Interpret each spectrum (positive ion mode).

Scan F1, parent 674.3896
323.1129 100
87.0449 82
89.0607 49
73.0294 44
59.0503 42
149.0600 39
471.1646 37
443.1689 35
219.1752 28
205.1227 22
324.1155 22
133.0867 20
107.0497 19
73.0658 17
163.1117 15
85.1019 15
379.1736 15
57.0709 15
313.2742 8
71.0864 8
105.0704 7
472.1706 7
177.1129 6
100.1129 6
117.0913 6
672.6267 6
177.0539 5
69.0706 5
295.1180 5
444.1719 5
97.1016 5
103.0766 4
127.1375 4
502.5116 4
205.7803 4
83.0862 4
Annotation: C37H56NO10+; most likely C37H52O10 as [M+NH4]+. No structure assigned. Likely class: Benzene and substituted derivatives. Retention time: 973 s.
Fragment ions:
323.1129 C16H19O7+
313.2742 C19H37O3+
295.1180 C15H19O6+
219.1752 C15H23O+
205.1227 C13H17O2+
163.1117 C11H15O+
149.0600 C9H9O2+
117.0913 C6H13O2+
107.0497 C7H7O+
105.0704 C8H9+
103.0766 C5H11O2+
97.1016 C7H13+
87.0449 C4H7O2+
85.1019 C6H13+
83.0862 C6H11+
73.0658 C4H9O+
73.0294 C3H5O2+
71.0864 C5H11+
69.0706 C5H9+
59.0503 C3H7O+
57.0709 C4H9+

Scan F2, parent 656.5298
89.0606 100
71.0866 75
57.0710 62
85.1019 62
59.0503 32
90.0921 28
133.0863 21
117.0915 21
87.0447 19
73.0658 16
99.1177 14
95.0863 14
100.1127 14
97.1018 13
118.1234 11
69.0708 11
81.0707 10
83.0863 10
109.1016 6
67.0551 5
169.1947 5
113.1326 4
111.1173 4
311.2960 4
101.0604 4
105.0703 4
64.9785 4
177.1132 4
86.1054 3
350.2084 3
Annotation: Ion formula C34H74NO10+; adduct and structure open. Likely class: Organooxygen compounds. Retention time: 972 s.
Fragment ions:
311.2960 C20H39O2+
117.0915 C6H13O2+
113.1326 C8H17+
111.1173 C8H15+
109.1016 C8H13+
105.0703 C8H9+
101.0604 C5H9O2+
99.1177 C7H15+
97.1018 C7H13+
95.0863 C7H11+
87.0447 C4H7O2+
85.1019 C6H13+
83.0863 C6H11+
81.0707 C6H9+
73.0658 C4H9O+
71.0866 C5H11+
69.0708 C5H9+
67.0551 C5H7+
59.0503 C3H7O+
57.0710 C4H9+

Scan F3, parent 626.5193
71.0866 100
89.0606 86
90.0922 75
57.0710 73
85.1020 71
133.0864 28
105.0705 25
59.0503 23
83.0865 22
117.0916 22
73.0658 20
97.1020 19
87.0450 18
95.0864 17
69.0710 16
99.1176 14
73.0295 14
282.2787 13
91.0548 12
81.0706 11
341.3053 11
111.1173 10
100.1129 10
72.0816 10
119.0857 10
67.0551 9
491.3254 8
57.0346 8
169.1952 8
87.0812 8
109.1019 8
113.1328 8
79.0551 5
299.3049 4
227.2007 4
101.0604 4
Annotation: Ion formula C33H72NO9+; adduct and structure open. Likely class: Organooxygen compounds. Retention time: 976 s.
Fragment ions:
341.3053 C21H41O3+
282.2787 C18H36NO+
169.1952 C12H25+
119.0857 C9H11+
117.0916 C6H13O2+
113.1328 C8H17+
111.1173 C8H15+
109.1019 C8H13+
105.0705 C8H9+
99.1176 C7H15+
97.1020 C7H13+
95.0864 C7H11+
91.0548 C7H7+
87.0812 C5H11O+
87.0450 C4H7O2+
85.1020 C6H13+
83.0865 C6H11+
81.0706 C6H9+
79.0551 C6H7+
73.0658 C4H9O+
73.0295 C3H5O2+
71.0866 C5H11+
69.0710 C5H9+
67.0551 C5H7+
59.0503 C3H7O+
57.0710 C4H9+
57.0346 C3H5O+

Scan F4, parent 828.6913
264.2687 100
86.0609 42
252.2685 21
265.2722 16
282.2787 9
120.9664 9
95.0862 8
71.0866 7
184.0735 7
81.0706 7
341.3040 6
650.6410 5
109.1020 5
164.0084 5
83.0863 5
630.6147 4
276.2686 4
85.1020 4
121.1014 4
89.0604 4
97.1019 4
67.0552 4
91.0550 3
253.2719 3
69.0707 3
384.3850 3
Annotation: Lipid HexCer 42:1;O3 (C48H93NO9, [M+H]+); chains and positions are not fixed. Retention time: 975 s.
Fragment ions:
282.2787 C18H36NO+
276.2686 C19H34N+
264.2687 C18H34N+
252.2685 C17H34N+
109.1020 C8H13+
95.0862 C7H11+
86.0609 C4H8NO+
85.1020 C6H13+
83.0863 C6H11+
81.0706 C6H9+
71.0866 C5H11+

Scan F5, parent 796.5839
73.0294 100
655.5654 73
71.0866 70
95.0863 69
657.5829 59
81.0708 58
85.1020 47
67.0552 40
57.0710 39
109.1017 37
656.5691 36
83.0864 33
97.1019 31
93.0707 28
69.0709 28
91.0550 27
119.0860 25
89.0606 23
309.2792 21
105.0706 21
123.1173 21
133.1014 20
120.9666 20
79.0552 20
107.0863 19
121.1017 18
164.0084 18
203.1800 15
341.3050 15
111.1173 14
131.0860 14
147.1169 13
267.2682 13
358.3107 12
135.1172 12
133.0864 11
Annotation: phosphatidylethanolamine; PE 40:4; C45H82NO8P; [M+H]+. Retention time: 969 s.
Fragment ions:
657.5829 C43H77O4+
655.5654 C43H75O4+
358.3107 C24H40NO+
341.3050 C21H41O3+
309.2792 C20H37O2+
267.2682 C18H35O+
203.1800 C15H23+
147.1169 C11H15+
135.1172 C10H15+
133.1014 C10H13+
131.0860 C10H11+
123.1173 C9H15+
121.1017 C9H13+
119.0860 C9H11+
111.1173 C8H15+
109.1017 C8H13+
107.0863 C8H11+
105.0706 C8H9+
97.1019 C7H13+
95.0863 C7H11+
93.0707 C7H9+
91.0550 C7H7+
85.1020 C6H13+
83.0864 C6H11+
81.0708 C6H9+
79.0552 C6H7+
73.0294 C3H5O2+
71.0866 C5H11+
69.0709 C5H9+
67.0552 C5H7+
57.0710 C4H9+

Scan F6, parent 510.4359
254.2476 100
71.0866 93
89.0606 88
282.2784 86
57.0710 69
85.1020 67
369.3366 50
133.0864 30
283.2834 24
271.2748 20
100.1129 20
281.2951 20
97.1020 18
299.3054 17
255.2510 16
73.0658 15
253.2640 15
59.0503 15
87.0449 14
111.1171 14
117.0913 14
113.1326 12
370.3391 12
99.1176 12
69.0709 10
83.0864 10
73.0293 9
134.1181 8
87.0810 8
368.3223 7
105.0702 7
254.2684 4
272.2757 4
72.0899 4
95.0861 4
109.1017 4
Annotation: Ion formula C27H60NO7+; adduct and structure open. Retention time: 981 s.
Fragment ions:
254.2476 C16H32NO+
117.0913 C6H13O2+
113.1326 C8H17+
111.1171 C8H15+
105.0702 C8H9+
99.1176 C7H15+
97.1020 C7H13+
87.0810 C5H11O+
87.0449 C4H7O2+
85.1020 C6H13+
83.0864 C6H11+
73.0658 C4H9O+
73.0293 C3H5O2+
71.0866 C5H11+
69.0709 C5H9+
59.0503 C3H7O+
57.0710 C4H9+

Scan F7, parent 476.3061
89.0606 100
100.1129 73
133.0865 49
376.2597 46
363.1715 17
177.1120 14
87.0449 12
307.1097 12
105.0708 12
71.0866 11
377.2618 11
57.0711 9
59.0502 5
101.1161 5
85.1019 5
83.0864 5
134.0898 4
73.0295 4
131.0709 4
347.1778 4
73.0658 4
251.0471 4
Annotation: Ion formula C20H46NO11+; adduct and structure open. Likely class: Organooxygen compounds. Retention time: 976 s.
Fragment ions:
177.1120 C8H17O4+
133.0865 C6H13O3+
131.0709 C6H11O3+
105.0708 C8H9+
89.0606 C4H9O2+
87.0449 C4H7O2+
85.1019 C6H13+
83.0864 C6H11+
73.0295 C3H5O2+
71.0866 C5H11+
59.0502 C3H7O+
57.0711 C4H9+

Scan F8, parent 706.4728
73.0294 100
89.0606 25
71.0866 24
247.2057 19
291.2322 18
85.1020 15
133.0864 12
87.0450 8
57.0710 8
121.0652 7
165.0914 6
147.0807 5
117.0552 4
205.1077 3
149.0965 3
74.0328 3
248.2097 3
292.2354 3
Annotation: C36H68NO12+; most likely C36H64O12 as [M+NH4]+. No structure assigned. Retention time: 980 s.
Fragment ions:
291.2322 C19H31O2+
247.2057 C17H27O+
165.0914 C10H13O2+
147.0807 C10H11O+
133.0864 C6H13O3+
121.0652 C8H9O+
89.0606 C4H9O2+
87.0450 C4H7O2+
85.1020 C6H13+
73.0294 C3H5O2+
71.0866 C5H11+
57.0710 C4H9+
Ranked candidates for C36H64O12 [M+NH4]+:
CCCCCCCCCc1ccc(OCCOCCOCCOCCOCCOCCOCCOCCOCCOCCOC=O)cc1 (in silico) (15%)
CCCCCCCCCc1ccc(OCCOCCOCCOCCOCCOCCOCCOCCOCCOCC(=O)OC)cc1 (8%)
CCCCCCCCCc1ccc(OCCOCCOCCOCCOCCOCCOCCOCCOCCOCCC(=O)O)cc1 (7%)
other (70%)

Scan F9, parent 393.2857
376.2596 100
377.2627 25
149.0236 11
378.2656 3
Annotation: Tentative composition C21H37N4O3+. Retention time: 970 s.
Fragment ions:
376.2596 C21H34N3O3+
149.0236 C8H5O3+
Ranked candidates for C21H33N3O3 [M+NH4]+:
CC(C)(C)C(=O)Nc1cc(NC(=O)C(C)(C)C)cc(NC(=O)C(C)(C)C)c1 (25%)
other (75%)

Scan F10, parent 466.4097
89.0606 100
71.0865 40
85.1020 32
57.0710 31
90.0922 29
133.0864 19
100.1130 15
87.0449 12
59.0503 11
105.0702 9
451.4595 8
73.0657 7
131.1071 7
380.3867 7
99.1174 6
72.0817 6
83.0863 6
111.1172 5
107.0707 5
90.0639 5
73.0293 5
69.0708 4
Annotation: Ion formula C25H56NO6+; adduct and structure open. Likely class: Organooxygen compounds. Retention time: 979 s.
Fragment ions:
131.1071 C7H15O2+
111.1172 C8H15+
107.0707 C4H11O3+
105.0702 C8H9+
99.1174 C7H15+
87.0449 C4H7O2+
85.1020 C6H13+
83.0863 C6H11+
73.0657 C4H9O+
73.0293 C3H5O2+
71.0865 C5H11+
69.0708 C5H9+
59.0503 C3H7O+
57.0710 C4H9+

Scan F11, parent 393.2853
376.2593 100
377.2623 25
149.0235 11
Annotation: Tentative composition C21H37N4O3+. Retention time: 981 s.
Fragment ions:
376.2593 C21H34N3O3+
149.0235 C8H5O3+
Ranked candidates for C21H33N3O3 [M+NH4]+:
CC(C)(C)C(=O)Nc1cc(NC(=O)C(C)(C)C)cc(NC(=O)C(C)(C)C)c1 (25%)
other (75%)

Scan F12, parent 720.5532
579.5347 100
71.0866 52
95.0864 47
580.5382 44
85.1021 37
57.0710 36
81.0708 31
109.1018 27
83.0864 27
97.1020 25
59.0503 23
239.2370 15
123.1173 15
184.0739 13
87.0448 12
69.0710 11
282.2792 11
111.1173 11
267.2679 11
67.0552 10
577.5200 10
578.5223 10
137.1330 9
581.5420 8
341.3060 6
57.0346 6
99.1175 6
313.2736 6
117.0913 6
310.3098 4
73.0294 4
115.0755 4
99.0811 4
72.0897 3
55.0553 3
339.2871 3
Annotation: Ion formula C39H79NO8P+; adduct and structure open. Likely class: Glycerophospholipids. Retention time: 974 s.
Fragment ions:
579.5347 C37H71O4+
577.5200 C37H69O4+
341.3060 C21H41O3+
313.2736 C19H37O3+
282.2792 C18H36NO+
267.2679 C18H35O+
239.2370 C16H31O+
184.0739 C5H15NO4P+
137.1330 C10H17+
123.1173 C9H15+
117.0913 C6H13O2+
115.0755 C6H11O2+
111.1173 C8H15+
109.1018 C8H13+
99.1175 C7H15+
97.1020 C7H13+
95.0864 C7H11+
87.0448 C4H7O2+
85.1021 C6H13+
83.0864 C6H11+
81.0708 C6H9+
73.0294 C3H5O2+
71.0866 C5H11+
69.0710 C5H9+
67.0552 C5H7+
59.0503 C3H7O+
57.0710 C4H9+
57.0346 C3H5O+

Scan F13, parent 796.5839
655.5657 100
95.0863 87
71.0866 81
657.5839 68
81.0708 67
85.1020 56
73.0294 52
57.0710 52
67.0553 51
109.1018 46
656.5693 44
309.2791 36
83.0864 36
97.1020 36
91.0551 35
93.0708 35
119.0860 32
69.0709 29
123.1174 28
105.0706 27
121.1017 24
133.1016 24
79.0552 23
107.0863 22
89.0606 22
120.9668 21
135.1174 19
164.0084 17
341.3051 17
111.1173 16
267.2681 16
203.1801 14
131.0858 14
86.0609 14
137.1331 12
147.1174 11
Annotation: Level 3: PE 40:4 | C45H82NO8P | [M+H]+. Retention time: 979 s.
Fragment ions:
657.5839 C43H77O4+
655.5657 C43H75O4+
341.3051 C21H41O3+
309.2791 C20H37O2+
267.2681 C18H35O+
203.1801 C15H23+
147.1174 C11H15+
137.1331 C10H17+
135.1174 C10H15+
133.1016 C10H13+
131.0858 C10H11+
123.1174 C9H15+
121.1017 C9H13+
119.0860 C9H11+
111.1173 C8H15+
109.1018 C8H13+
107.0863 C8H11+
105.0706 C8H9+
97.1020 C7H13+
95.0863 C7H11+
93.0708 C7H9+
91.0551 C7H7+
86.0609 C4H8NO+
85.1020 C6H13+
83.0864 C6H11+
81.0708 C6H9+
79.0552 C6H7+
73.0294 C3H5O2+
71.0866 C5H11+
69.0709 C5H9+
67.0553 C5H7+
57.0710 C4H9+

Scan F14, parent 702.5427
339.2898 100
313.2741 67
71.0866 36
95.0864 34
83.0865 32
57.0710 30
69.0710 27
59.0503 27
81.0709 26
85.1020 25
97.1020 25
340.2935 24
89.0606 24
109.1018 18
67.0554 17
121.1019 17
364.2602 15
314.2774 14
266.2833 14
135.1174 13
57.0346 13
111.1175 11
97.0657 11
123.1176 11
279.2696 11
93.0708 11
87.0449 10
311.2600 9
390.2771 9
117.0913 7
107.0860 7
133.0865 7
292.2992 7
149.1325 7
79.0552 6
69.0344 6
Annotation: Ion formula C39H77NO7P+; adduct and structure open. Likely class: Glycerophospholipids. Retention time: 970 s.
Fragment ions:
390.2771 C20H41NO4P+
364.2602 C22H36O4+•
339.2898 C21H39O3+
313.2741 C19H37O3+
311.2600 C19H35O3+
279.2696 C19H35O+
149.1325 C11H17+
135.1174 C10H15+
123.1176 C9H15+
121.1019 C9H13+
117.0913 C6H13O2+
111.1175 C8H15+
109.1018 C8H13+
107.0860 C8H11+
97.1020 C7H13+
97.0657 C6H9O+
95.0864 C7H11+
93.0708 C7H9+
87.0449 C4H7O2+
85.1020 C6H13+
83.0865 C6H11+
81.0709 C6H9+
79.0552 C6H7+
71.0866 C5H11+
69.0710 C5H9+
69.0344 C4H5O+
67.0554 C5H7+
59.0503 C3H7O+
57.0710 C4H9+
57.0346 C3H5O+

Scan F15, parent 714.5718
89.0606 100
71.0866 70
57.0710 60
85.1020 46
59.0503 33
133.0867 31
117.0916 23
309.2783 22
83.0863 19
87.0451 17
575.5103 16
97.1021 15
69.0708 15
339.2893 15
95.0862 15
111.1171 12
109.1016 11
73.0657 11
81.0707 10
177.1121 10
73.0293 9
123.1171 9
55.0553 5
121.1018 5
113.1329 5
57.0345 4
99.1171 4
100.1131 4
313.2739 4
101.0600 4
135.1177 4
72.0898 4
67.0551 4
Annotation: C37H80NO11+; most likely C37H76O11 as [M+NH4]+. No structure assigned. Likely class: Organooxygen compounds. Retention time: 977 s.
Fragment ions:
339.2893 C21H39O3+
313.2739 C19H37O3+
309.2783 C20H37O2+
123.1171 C9H15+
121.1018 C9H13+
117.0916 C6H13O2+
113.1329 C8H17+
111.1171 C8H15+
109.1016 C8H13+
101.0600 C5H9O2+
99.1171 C7H15+
97.1021 C7H13+
95.0862 C7H11+
87.0451 C4H7O2+
85.1020 C6H13+
83.0863 C6H11+
81.0707 C6H9+
73.0657 C4H9O+
73.0293 C3H5O2+
71.0866 C5H11+
69.0708 C5H9+
59.0503 C3H7O+
57.0710 C4H9+
57.0345 C3H5O+
55.0553 C4H7+
Ranked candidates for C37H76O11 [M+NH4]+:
CCCCCCCCCCCCCCCCCOCCOCCOCCOCCOCCOCCOCCOCCOCCOCCO (10%)
other (90%)

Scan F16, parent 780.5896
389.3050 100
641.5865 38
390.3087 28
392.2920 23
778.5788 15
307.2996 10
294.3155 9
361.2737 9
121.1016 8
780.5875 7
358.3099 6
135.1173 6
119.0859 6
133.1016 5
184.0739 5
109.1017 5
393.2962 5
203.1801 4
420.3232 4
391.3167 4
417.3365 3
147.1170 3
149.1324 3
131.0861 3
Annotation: Ion formula C45H83NO7P+; adduct and structure open. Retention time: 978 s.
Fragment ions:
780.5875 C45H83NO7P+ (precursor)
641.5865 C43H77O3+
420.3232 C22H47NO4P+
392.2920 C20H43NO4P+
389.3050 C25H41O3+
361.2737 C23H37O3+
358.3099 C24H40NO+
307.2996 C21H39O+
294.3155 C20H40N+
203.1801 C15H23+
184.0739 C5H15NO4P+
135.1173 C10H15+
133.1016 C10H13+
121.1016 C9H13+
119.0859 C9H11+
109.1017 C8H13+

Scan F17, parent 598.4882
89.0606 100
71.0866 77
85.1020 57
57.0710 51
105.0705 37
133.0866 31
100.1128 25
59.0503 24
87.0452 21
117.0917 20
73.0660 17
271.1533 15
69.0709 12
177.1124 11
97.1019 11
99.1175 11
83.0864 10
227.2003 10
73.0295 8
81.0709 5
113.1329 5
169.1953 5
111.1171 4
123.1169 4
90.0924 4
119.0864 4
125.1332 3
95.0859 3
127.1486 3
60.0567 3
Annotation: Ion formula C31H68NO9+; adduct and structure open. Likely class: Organooxygen compounds. Retention time: 970 s.
Fragment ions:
227.2003 C14H27O2+
169.1953 C12H25+
123.1169 C9H15+
117.0917 C6H13O2+
113.1329 C8H17+
111.1171 C8H15+
105.0705 C8H9+
99.1175 C7H15+
97.1019 C7H13+
87.0452 C4H7O2+
85.1020 C6H13+
83.0864 C6H11+
81.0709 C6H9+
73.0660 C4H9O+
73.0295 C3H5O2+
71.0866 C5H11+
69.0709 C5H9+
59.0503 C3H7O+
57.0710 C4H9+

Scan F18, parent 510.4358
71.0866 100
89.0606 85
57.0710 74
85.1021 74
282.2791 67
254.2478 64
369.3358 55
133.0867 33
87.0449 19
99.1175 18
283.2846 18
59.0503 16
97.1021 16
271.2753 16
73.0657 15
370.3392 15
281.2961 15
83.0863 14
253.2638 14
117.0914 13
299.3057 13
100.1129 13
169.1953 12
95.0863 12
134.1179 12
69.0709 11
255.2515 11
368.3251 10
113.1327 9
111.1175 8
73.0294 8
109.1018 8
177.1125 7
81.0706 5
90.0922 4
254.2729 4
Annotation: Ion formula C27H60NO7+; adduct and structure open. Likely class: Organooxygen compounds. Retention time: 970 s.
Fragment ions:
254.2478 C16H32NO+
169.1953 C12H25+
117.0914 C6H13O2+
113.1327 C8H17+
111.1175 C8H15+
109.1018 C8H13+
99.1175 C7H15+
97.1021 C7H13+
95.0863 C7H11+
87.0449 C4H7O2+
85.1021 C6H13+
83.0863 C6H11+
81.0706 C6H9+
73.0657 C4H9O+
73.0294 C3H5O2+
71.0866 C5H11+
69.0709 C5H9+
59.0503 C3H7O+
57.0710 C4H9+

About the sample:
Instrument: Q Exactive
Run type: blank
Title: Fusarium
